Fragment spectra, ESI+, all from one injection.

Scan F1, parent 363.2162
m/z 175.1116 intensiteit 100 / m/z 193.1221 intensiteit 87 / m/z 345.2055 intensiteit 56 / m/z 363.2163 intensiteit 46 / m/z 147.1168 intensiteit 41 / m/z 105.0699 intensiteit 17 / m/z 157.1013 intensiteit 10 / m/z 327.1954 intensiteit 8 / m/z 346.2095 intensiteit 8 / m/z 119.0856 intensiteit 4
Composition C21H31O5+; not identified further. RT 219 s.
Fragment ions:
m/z 105.0699 C8H9+
m/z 119.0856 C9H11+
m/z 147.1168 C11H15+
m/z 157.1013 C12H13+
m/z 175.1116 C12H15O+
m/z 193.1221 C12H17O2+
m/z 327.1954 C21H27O3+
m/z 345.2055 C21H29O4+
m/z 363.2163 C21H31O5+ (precursor)

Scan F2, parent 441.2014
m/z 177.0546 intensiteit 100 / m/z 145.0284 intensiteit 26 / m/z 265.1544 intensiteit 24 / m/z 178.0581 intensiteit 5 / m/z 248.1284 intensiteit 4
Diferuloyl putrescine, C24H28N2O6, [M+H]+, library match (level 2). SMILES COc1cc(C=CC(=O)NCCCCNC(=O)C=Cc2ccc(O)c(OC)c2)ccc1O. RT 220 s.
Fragment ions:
m/z 145.0284 C9H5O2+
m/z 177.0546 C10H9O3+ feruloyl acylium
m/z 248.1284 C14H18NO3+
m/z 265.1544 C14H21N2O3+

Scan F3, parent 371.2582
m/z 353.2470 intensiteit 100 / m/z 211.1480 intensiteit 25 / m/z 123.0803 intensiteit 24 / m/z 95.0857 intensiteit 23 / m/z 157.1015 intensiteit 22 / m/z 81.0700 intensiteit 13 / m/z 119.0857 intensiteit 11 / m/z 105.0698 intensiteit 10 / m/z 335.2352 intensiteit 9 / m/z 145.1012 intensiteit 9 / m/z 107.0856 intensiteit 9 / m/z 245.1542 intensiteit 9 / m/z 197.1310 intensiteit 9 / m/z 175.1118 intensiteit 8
C24H35O3+; most likely C24H38O5 as [M+H-2H2O]+. No structure assigned. RT 220 s.
Fragment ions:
m/z 81.0700 C6H9+
m/z 95.0857 C7H11+
m/z 105.0698 C8H9+
m/z 107.0856 C8H11+
m/z 119.0857 C9H11+
m/z 123.0803 C8H11O+
m/z 145.1012 C11H13+
m/z 157.1015 C12H13+
m/z 175.1118 C12H15O+
m/z 211.1480 C16H19+
m/z 245.1542 C16H21O2+
m/z 335.2352 C24H31O+
m/z 353.2470 C24H33O2+
Ranked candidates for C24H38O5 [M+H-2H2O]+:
CC(CCC(=O)O)C1CCC2C3C(=CC(O)C12C)C1(C)CCC(O)CC1CC3O (0.12)
CC(CCC(=O)O)C1CCC2C3C(=O)C(O)C4CC(O)CCC4(C)C3CCC12C (0.10)
CC(CCC(=O)O)C1CCC2C3C(O)C=C4CC(O)CCC4(C)C3C(O)CC12C (0.03)
none of these (0.75)

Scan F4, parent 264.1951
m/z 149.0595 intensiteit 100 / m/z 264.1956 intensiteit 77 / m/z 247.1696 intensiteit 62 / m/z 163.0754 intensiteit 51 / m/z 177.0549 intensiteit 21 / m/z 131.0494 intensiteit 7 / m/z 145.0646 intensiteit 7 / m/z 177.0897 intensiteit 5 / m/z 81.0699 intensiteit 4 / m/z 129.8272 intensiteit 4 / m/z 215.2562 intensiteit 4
Composition C16H26NO2+; not identified further. RT 221 s.
Fragment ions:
m/z 81.0699 C6H9+
m/z 131.0494 C9H7O+
m/z 145.0646 C10H9O+
m/z 149.0595 C9H9O2+
m/z 163.0754 C10H11O2+
m/z 247.1696 C16H23O2+
m/z 264.1956 C16H26NO2+ (precursor)

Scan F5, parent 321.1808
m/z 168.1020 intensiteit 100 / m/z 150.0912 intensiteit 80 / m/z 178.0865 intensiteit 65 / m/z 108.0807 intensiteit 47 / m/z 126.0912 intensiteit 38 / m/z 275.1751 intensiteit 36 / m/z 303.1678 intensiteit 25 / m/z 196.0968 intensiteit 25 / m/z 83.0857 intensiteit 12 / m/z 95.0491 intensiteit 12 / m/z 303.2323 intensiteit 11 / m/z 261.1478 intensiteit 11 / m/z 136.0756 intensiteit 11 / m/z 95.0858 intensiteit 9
C17H25N2O4+; most likely C17H24N2O4 as [M+H]+. No structure assigned. RT 221 s.
Fragment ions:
m/z 83.0857 C6H11+
m/z 95.0491 C6H7O+
m/z 95.0858 C7H11+
m/z 108.0807 C7H10N+
m/z 126.0912 C7H12NO+
m/z 136.0756 C8H10NO+
m/z 150.0912 C9H12NO+
m/z 168.1020 C9H14NO2+
m/z 178.0865 C10H12NO2+
m/z 196.0968 C10H14NO3+
m/z 261.1478 C16H21O3+
m/z 275.1751 C16H23N2O2+

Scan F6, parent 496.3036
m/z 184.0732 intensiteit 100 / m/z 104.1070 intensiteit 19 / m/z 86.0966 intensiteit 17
[M+H]+ of PC 15:0, C23H46NO8P. RT 221 s.
Fragment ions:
m/z 86.0966 C5H12N+
m/z 104.1070 C5H14NO+
m/z 184.0732 C5H15NO4P+

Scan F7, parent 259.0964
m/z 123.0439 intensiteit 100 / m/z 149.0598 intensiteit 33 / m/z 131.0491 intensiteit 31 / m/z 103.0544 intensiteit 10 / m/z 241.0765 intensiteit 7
Composition C15H15O4+; not identified further. RT 223 s.
Fragment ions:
m/z 103.0544 C8H7+
m/z 123.0439 C7H7O2+
m/z 131.0491 C9H7O+
m/z 149.0598 C9H9O2+

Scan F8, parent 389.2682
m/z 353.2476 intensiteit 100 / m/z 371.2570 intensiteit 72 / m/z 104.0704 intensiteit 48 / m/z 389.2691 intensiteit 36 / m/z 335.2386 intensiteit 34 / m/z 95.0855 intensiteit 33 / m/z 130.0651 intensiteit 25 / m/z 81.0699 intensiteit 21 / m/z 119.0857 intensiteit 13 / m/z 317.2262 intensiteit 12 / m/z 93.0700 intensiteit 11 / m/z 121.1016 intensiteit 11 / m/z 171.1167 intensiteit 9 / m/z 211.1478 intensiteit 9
Composition C24H37O4+; not identified further. RT 225 s.
Fragment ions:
m/z 81.0699 C6H9+
m/z 93.0700 C7H9+
m/z 95.0855 C7H11+
m/z 119.0857 C9H11+
m/z 121.1016 C9H13+
m/z 171.1167 C13H15+
m/z 211.1478 C16H19+
m/z 317.2262 C24H29+
m/z 353.2476 C24H33O2+
m/z 371.2570 C24H35O3+
m/z 389.2691 C24H37O4+ (precursor)

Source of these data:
Sample origin: Mus musculus
Acquired on: Q Exactive
Strain: C57BL/6N
Treatment: MV
Latitude and longitude as deposited: 42.06 N, 87.67 W
Sleep: sleep deprivation
Extract: methanol-water (1:1)
Method: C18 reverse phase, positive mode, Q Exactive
Time: post stress
Material: stool
Dataset: ONR Primary - Stool
Tags: sleep, GNPS, ONR, Stool, Metabolomics
Repository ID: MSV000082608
